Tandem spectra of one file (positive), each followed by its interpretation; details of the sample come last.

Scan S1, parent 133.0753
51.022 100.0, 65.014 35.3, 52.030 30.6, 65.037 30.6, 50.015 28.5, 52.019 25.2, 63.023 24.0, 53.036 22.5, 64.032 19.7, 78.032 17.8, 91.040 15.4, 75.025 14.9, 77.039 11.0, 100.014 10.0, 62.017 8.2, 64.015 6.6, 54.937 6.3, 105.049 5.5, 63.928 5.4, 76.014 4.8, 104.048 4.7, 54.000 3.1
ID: C8H9N2+; most likely C8H8N2 as [M+H]+. No structure assigned. Confidence 0.93. Eluted at 32 s.
Structure candidates, most likely first: 2-Methylbenzimidazole, Cc1nc2ccccc2[nH]1 as [M+H]+, p=0.19; ethylidyneazaniumyl(phenyl)azanide, CC#[N+][N-]c1ccccc1 as [M+H]+, p=0.10; 6-methyl-1H-pyrrolo[2,3-c]pyridin-6-ium, C[n+]1ccc2cc[nH]c2c1 as [M]+, p=0.04; something else, p=0.67
Peaks: 104.048 C7H6N+; 78.032 C5H4N+; 77.039 C6H5+; 65.014 C3HN2+; 63.023 C5H3+; 52.019 C3H2N+; 51.022 C4H3+

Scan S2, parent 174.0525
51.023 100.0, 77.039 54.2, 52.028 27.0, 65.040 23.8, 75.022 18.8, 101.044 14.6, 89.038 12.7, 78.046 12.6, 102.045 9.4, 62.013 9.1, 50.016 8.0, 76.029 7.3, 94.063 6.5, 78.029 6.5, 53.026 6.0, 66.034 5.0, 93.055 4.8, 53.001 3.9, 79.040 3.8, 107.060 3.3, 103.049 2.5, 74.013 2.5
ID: The ion is C10H8NO2+. Confidence 0.98. Eluted at 32 s.
Peaks: 89.038 C7H5+; 77.039 C6H5+; 66.034 C4H4N+; 65.040 C5H5+; 51.023 C4H3+

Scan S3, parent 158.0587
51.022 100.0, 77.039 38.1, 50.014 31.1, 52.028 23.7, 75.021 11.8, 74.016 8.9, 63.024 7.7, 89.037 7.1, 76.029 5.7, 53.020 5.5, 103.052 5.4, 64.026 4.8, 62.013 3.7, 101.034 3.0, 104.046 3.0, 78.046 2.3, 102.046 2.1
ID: The ion is C10H8NO+. Confidence 0.92. Eluted at 45 s.
Peaks: 77.039 C6H5+; 63.024 C5H3+; 51.022 C4H3+

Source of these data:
Species: Antarctic bacteria
Mass spectrometer: Agilent QTOF
Medium: IMA
Data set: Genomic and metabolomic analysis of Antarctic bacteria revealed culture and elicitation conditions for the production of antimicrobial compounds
